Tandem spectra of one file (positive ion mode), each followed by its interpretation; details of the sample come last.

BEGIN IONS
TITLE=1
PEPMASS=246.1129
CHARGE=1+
218.1181 74 C13H16NO2+ (loss of CO)
217.0859 100 C13H13O3+ (loss of CH3N)
203.1071 85 C13H15O2+ (loss of HNCO)
201.0908 74 C13H13O2+ (loss of CH3NO)
193.1230 23
191.1077 41 C12H15O2+ (loss of C2HNO)
176.0702 32 C10H10NO2+ (loss of C4H6O)
169.0861 78 C9H13O3+ (loss of C5H3N)
149.0602 53 C9H9O2+ (loss of C5H7NO)
124.0871 19
123.0812 32 C8H11O+ (loss of C6H5NO2)
109.0651 75 C7H9O+ (loss of C7H7NO2)
101.0597 19 C5H9O2+ (loss of C9H7NO)
97.0649 21 C6H9O+ (loss of C8H7NO2)
END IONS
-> Ion formula C14H16NO3+; adduct and structure open. Observed at 3.4 min.

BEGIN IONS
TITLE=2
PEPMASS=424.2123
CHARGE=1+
424.2122 100 C25H30NO5+ precursor
196.7863 3
135.9406 3
123.0808 7 C8H11O+
115.0753 5 C6H11O2+
113.0597 6 C6H9O2+
111.0809 4 C7H11O+
101.0598 6 C5H9O2+
99.0444 6 C5H7O2+
97.0649 11 C6H9O+
95.0856 4 C7H11+
93.0700 3 C7H9+
70.0653 5 C4H8N+
63.0559 3
END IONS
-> Ion formula probably C25H30NO5+. Observed at 3.5 min.

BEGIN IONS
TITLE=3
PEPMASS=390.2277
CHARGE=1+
254.0457 6
169.0852 9
149.0236 100 C8H5O3+
123.0807 11 C8H11O+
113.0601 7 C6H9O2+
101.0603 8 C5H9O2+
99.0442 10 C5H7O2+
97.0649 13 C6H9O+
95.0859 10 C7H11+
71.0858 13 C5H11+
57.0705 15 C4H9+
50.0610 4
END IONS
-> Ion formula C22H32NO5+; adduct and structure open. Observed at 4.8 min.

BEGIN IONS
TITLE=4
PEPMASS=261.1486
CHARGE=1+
261.1489 100 C16H21O3+ precursor
219.1018 13 C13H15O3+ (loss of C3H6)
169.0866 10 C9H13O3+ (loss of C7H8)
165.0916 3 C10H13O2+ (loss of C6H8O)
127.0758 2 C7H11O2+ (loss of C9H10O)
123.0807 4 C8H11O+ (loss of C8H10O2)
113.0600 2 C6H9O2+ (loss of C10H12O)
111.0808 2 C7H11O+ (loss of C9H10O2)
109.1012 3 C8H13+ (loss of C8H8O3)
109.0648 6 C7H9O+ (loss of C9H12O2)
107.9670 5
101.0595 5 C5H9O2+ (loss of C11H12O)
99.0806 4 C6H11O+ (loss of C10H10O2)
97.0649 4 C6H9O+ (loss of C10H12O2)
END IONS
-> Ion formula C16H21O3+; adduct and structure open. Observed at 5.0 min.

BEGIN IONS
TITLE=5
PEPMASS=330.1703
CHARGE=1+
330.1708 100 C19H24NO4+ precursor
302.1761 14 C18H24NO3+ (loss of CO)
297.1360 11 C18H19NO3+•
288.1233 39 C16H18NO4+ (loss of C3H6)
287.1158 14 C16H17NO4+•
271.1324 12
271.0970 21 C16H15O4+ (loss of C3H9N)
270.1132 8 C16H16NO3+ (loss of C3H8O)
260.1288 25 C15H18NO3+ (loss of C4H6O)
253.0867 8 C16H13O3+ (loss of C3H11NO)
165.0912 13 C10H13O2+ (loss of C9H11NO2)
137.0961 7 C9H13O+ (loss of C10H11NO3)
123.0806 9 C8H11O+
113.0600 10 C6H9O2+
END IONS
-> Likely formula C19H23NO4 ([M+H]+, ion C19H24NO4+). Observed at 5.5 min.

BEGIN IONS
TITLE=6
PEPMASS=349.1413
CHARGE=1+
349.1416 100 C20H22NaO4+ precursor
151.0964 5 C6H15O4+ (loss of C14H7Na)
115.0755 5 C6H11O2+
99.9467 4
99.0442 4 C5H7O2+
95.0860 4 C7H11+
89.0599 14
85.1014 4 C6H13+
83.9863 4
76.9525 4
END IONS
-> Ion formula C20H22NaO4+; adduct and structure open. This ion alone may not settle the call. Observed at 6.7 min.

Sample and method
Organism: Homo sapiens
Mass spectrometer: Q Exactive
Method: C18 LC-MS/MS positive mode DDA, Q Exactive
Material: tooth crown (enamel and dentin)
Treatment: peroxymonosulfate bleaching
Project: phase 3 300 human teeth samples
